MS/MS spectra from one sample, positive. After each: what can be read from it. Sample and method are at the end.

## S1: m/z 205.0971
115.053 = 11 (C9H7+ (loss of C2H6N2O2))
117.055 = 9
118.065 = 10 (C8H8N+ (loss of C3H5NO2))
132.082 = 10 (C9H10N+ (loss of C2H3NO2))
137.983 = 5
143.073 = 10
144.079 = 7 (C10H10N+ (loss of CH3NO2))
145.930 = 8
146.060 = 25 (C9H8NO+ (loss of C2H5NO))
146.950 = 6
147.065 = 13
159.094 = 9
163.944 = 9
188.071 = 100 (C11H10NO2+ (loss of NH3))
189.072 = 27
189.131 = 5
200.139 = 5
203.089 = 7
Annotation: Composition C11H13N2O2+; not identified further. Estimated probability 1.00. Observed at 1.0 min.
Candidates for C11H12N2O2 [M+H]+, with the chance of each: Tryptophan, NC(Cc1c[nH]c2ccccc12)C(=O)O: 26%; not listed: 74%

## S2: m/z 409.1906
117.068 = 6 (C9H9+)
118.064 = 21 (C8H8N+)
132.044 = 7 (C8H6NO+)
132.078 = 9 (C9H10N+)
136.035 = 6
136.073 = 6
146.060 = 46 (C9H8NO+)
147.068 = 6
155.021 = 6
188.071 = 100 (C11H10NO2+)
189.073 = 12
205.096 = 88 (C11H13N2O2+)
206.096 = 12 (C15H12N+)
209.080 = 7
343.158 = 6
347.951 = 6
364.191 = 6
399.124 = 6
Annotation: Composition C22H25N4O4+; not identified further. Likely class: Indoles and derivatives. Estimated probability 0.99. Observed at 1.1 min.

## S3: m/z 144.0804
89.038 = 7 (C7H5+ (loss of C3H5N))
91.053 = 14 (C7H7+ (loss of C3H3N))
115.054 = 17 (C9H7+ (loss of CH3N))
116.048 = 5 (C8H6N+ (loss of C2H4))
117.057 = 14
118.065 = 51 (C8H8N+ (loss of C2H2))
118.125 = 8
124.034 = 7
128.061 = 8
128.142 = 7
142.068 = 8
144.080 = 100 (C10H10N+ precursor)
Annotation: Composition C10H10N+; not identified further. Estimated probability 0.91. Observed at 1.2 min.

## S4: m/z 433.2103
117.056 = 6
117.072 = 6
118.065 = 24 (C8H8N+)
126.048 = 5
132.078 = 5 (C9H10N+)
133.086 = 5
144.082 = 6 (C10H10N+)
146.061 = 25 (C9H8NO+)
170.061 = 16 (C11H8NO+)
188.071 = 65 (C11H10NO2+)
189.077 = 12
192.882 = 5
205.097 = 100 (C11H13N2O2+)
206.096 = 17 (C15H12N+)
225.068 = 5
227.077 = 8 (C8H11N4O4+)
230.119 = 5 (C14H16NO2+)
303.089 = 5
Annotation: Ion C21H29N4O6+, likely [M+H]+ of C21H28N4O6; structure open. Estimated probability 0.93. Observed at 1.2 min.

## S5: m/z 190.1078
98.059 = 5 (C5H8NO+ (loss of C3H8O3))
118.086 = 7 (C5H12NO2+ (loss of C3H4O2))
139.985 = 5
144.102 = 100 (C7H14NO2+ (loss of CH2O2))
145.102 = 15
146.060 = 9
147.061 = 7
157.060 = 5
160.077 = 5
167.976 = 9
168.070 = 6
168.091 = 12
168.963 = 5
171.065 = 6
172.093 = 16
174.043 = 6
188.066 = 9
188.094 = 5
Annotation: Composition C8H16NO4+; not identified further. Estimated probability 0.99. Observed at 2.1 min.

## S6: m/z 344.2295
105.032 = 7 (C7H5O+)
133.086 = 52 (C6H13O3+ (piece *CCOCCOCCO))
163.075 = 27 (C10H11O2+)
177.112 = 42 (C8H17O4+ (piece *CCOCCOCCOCCO))
215.104 = 5
221.137 = 14
229.114 = 5
239.149 = 6 (C10H23O6+ (piece *OCCOCCOCCOCCOCCO))
247.129 = 5
265.169 = 4
283.173 = 15 (C12H27O7+ (piece *OCCOCCOCCOCCOCCOCCO))
327.202 = 100 (C14H31O8+ (loss of NH3))
328.205 = 20
329.203 = 5
Annotation: C14H30O8, seen as [M+NH4]+; assigned to heptaethylene glycol, OCCOCCOCCOCCOCCOCCOCCO. Estimated probability 0.90. Observed at 2.3 min.
Candidates for C14H30O8 [M+NH4]+, with the chance of each: heptaethylene glycol, OCCOCCOCCOCCOCCOCCOCCO: 90%; not listed: 10%

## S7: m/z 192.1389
91.054 = 10 (C7H7+)
92.054 = 2
100.072 = 3
105.034 = 5 (C7H5O+ (loss of C5H13N))
107.086 = 2 (C8H11+ (loss of C4H7NO))
119.049 = 26 (C8H7O+ (loss of C4H11N))
120.053 = 5
128.061 = 2
135.116 = 3 (C10H15+ (loss of C2H3NO))
153.072 = 2
165.063 = 3
167.980 = 3
175.149 = 3
192.138 = 100 (C12H18NO+ precursor)
Annotation: Composition C12H18NO+; not identified further. Likely class: Benzene and substituted derivatives. Estimated probability 1.00. Observed at 4.1 min.

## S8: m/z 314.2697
80.998 = 9 (C4HO2+)
96.091 = 8
105.032 = 24 (C7H5O+)
121.104 = 8
145.100 = 8 (C11H13+)
149.059 = 69
157.089 = 8
189.112 = 8
244.199 = 8
247.084 = 9
247.140 = 8
248.235 = 12 (C17H30N+ (loss of CH6O3))
260.243 = 14
261.223 = 9
263.076 = 8
264.106 = 8
278.247 = 100 (C18H32NO+ (loss of 2 H2O))
279.248 = 18
Annotation: Composition C18H36NO3+; not identified further. Estimated probability 0.93. Observed at 4.4 min.

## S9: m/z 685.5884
183.175 = 4 (C12H23O+)
240.232 = 100 (C15H30NO+)
241.235 = 17
343.295 = 75
344.296 = 20
685.583 = 19 (C38H77N4O6+ precursor)
Annotation: Composition C38H77N4O6+; not identified further. Estimated probability 0.97. Observed at 4.5 min.

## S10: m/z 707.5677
126.050 = 14
240.232 = 25 (C15H30NO+)
241.237 = 18 (C13H29N4+)
262.215 = 16
263.215 = 7
307.272 = 41
308.271 = 10 (C18H34N3O+)
365.277 = 100
366.279 = 35
367.285 = 7
399.244 = 6
533.414 = 10 (C31H58NaO5+)
533.910 = 9
704.564 = 9
705.053 = 8
705.562 = 5
707.565 = 80
Annotation: Composition C38H76N4NaO6+; not identified further. Likely class: Carboxylic acids and derivatives. Estimated probability 0.98. Observed at 4.6 min.

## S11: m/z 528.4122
89.060 = 6 (C4H9O2+)
107.088 = 6
117.091 = 6 (C6H13O2+)
133.087 = 20 (C6H13O3+)
177.112 = 16 (C8H17O4+)
216.115 = 6
221.138 = 11 (C10H21O5+)
229.214 = 21 (C14H29O2+)
273.247 = 9
309.187 = 11
362.122 = 7
365.130 = 8
371.222 = 14 (C16H35O9+)
467.351 = 6 (C24H51O8+ (loss of C2H7NO))
511.383 = 80 (C26H55O9+ (loss of NH3))
512.386 = 41
513.391 = 12
528.409 = 100 (C26H58NO9+ precursor)
Annotation: Ion C26H58NO9+, likely [M+NH4]+ of C26H54O9; structure open. Likely class: Organooxygen compounds. Estimated probability 0.94. Observed at 5.9 min.
Candidates for C26H54O9 [M+NH4]+, with the chance of each: CCCCCCCCCCOCCOCCOCCOCCOCCOCCOCCOCCO: 48%; CC(C)CCCCCCCOCCOCCOCCOCCOCCOCCOCCOCCO: 5%; CCCCCC(CCC)COCCOCCOCCOCCOCCOCCOCCOCCO: 4%; not listed: 43%

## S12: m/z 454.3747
133.086 = 27 (C6H13O3+)
148.943 = 8
155.177 = 10 (C11H23+)
177.109 = 17 (C8H17O4+)
199.205 = 9 (C13H27O+)
241.206 = 8
243.232 = 10 (C15H31O2+)
283.171 = 19 (C12H27O7+)
287.261 = 8
288.283 = 9
349.299 = 9
365.695 = 9
393.323 = 9 (C21H45O6+ (loss of C2H7NO))
396.102 = 9
402.156 = 8
437.346 = 100 (C23H49O7+ (loss of NH3))
438.346 = 25
454.375 = 11 (C23H52NO7+ precursor)
Annotation: Ion C23H52NO7+, likely [M+NH4]+ of C23H48O7; structure open. Likely class: Organooxygen compounds. Estimated probability 0.95. Observed at 6.3 min.
Candidates for C23H48O7 [M+NH4]+, with the chance of each: CCCCCCCCCCCOCCOCCOCCOCCOCCOCCO: 50%; not listed: 50%

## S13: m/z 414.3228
105.073 = 5
121.064 = 13 (C8H9O+)
122.070 = 4
165.087 = 11
209.111 = 5
210.113 = 5 (C11H16NO3+)
243.165 = 5
256.739 = 5
271.154 = 100 (C14H23O5+)
272.022 = 5
272.158 = 18
273.157 = 4
293.240 = 5
354.202 = 5
397.293 = 15 (C23H41O5+ (loss of NH3))
398.295 = 8
411.770 = 5
414.320 = 5 (C23H44NO5+ precursor)
Annotation: Ion C23H44NO5+, likely [M+NH4]+ of C23H40O5; structure open. Estimated probability 0.91. Observed at 6.4 min.
Candidates for C23H40O5 [M+NH4]+, with the chance of each: CCCCCCC(C)(C)c1ccc(OCCOCCOCCOCCO)cc1: 41%; not listed: 59%

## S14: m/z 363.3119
102.071 = 8
107.073 = 13
113.130 = 16
124.084 = 7
127.147 = 8 (C9H19+)
133.085 = 78
134.055 = 7
134.096 = 8
151.095 = 20 (C6H15O4+)
164.080 = 9
169.197 = 11
177.113 = 15
195.123 = 100 (C8H19O5+)
196.126 = 12
213.218 = 11 (C14H29O+)
294.344 = 8
320.924 = 7
363.309 = 88 (C20H43O5+ precursor)
Annotation: Composition C20H43O5+; not identified further. Likely class: Organooxygen compounds. Possibly formed in the source. Estimated probability 0.99. Observed at 6.6 min.

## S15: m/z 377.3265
133.084 = 30
151.097 = 7 (C6H15O4+)
177.113 = 16
195.123 = 59 (C8H19O5+)
196.116 = 4
257.246 = 16 (C16H33O2+)
319.285 = 7 (C18H39O4+ (loss of C3H6O))
363.309 = 100 (C20H43O5+ (loss of CH2))
377.330 = 5
Annotation: Ion C21H45O5+, likely [M+H]+ of C21H44O5; structure open. Likely class: Organooxygen compounds. Estimated probability 0.96. Observed at 6.7 min.
Candidates for C21H44O5 [M+H]+, with the chance of each: 2-[2-[2-(2-tridecoxyethoxy)ethoxy]ethoxy]ethanol, CCCCCCCCCCCCCOCCOCCOCCOCCO: 30%; not listed: 70%

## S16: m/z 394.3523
107.070 = 12 (C4H11O3+)
127.147 = 5 (C9H19+)
133.087 = 16
141.112 = 4
177.111 = 7
183.210 = 5 (C13H27+)
195.123 = 100 (C8H19O5+)
196.130 = 9
271.262 = 4
377.325 = 54 (C21H45O5+ (loss of NH3))
378.326 = 12
Annotation: Ion C21H48NO5+, likely [M+NH4]+ of C21H44O5; structure open. Likely class: Organooxygen compounds. Estimated probability 0.91. Observed at 6.9 min.
Candidates for C21H44O5 [M+NH4]+, with the chance of each: 2-[2-[2-(2-tridecoxyethoxy)ethoxy]ethoxy]ethanol, CCCCCCCCCCCCCOCCOCCOCCOCCO: 25%; 2-[2-[2-[2-(11-methyldodecoxy)ethoxy]ethoxy]ethoxy]ethanol, CC(C)CCCCCCCCCCOCCOCCOCCOCCO: 3%; not listed: 72%

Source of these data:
Organism or sample type: Homo sapiens
Acquired on: maXis
Preparation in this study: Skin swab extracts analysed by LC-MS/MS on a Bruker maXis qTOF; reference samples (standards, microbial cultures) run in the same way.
Sample metadata: material: skin swab
Title: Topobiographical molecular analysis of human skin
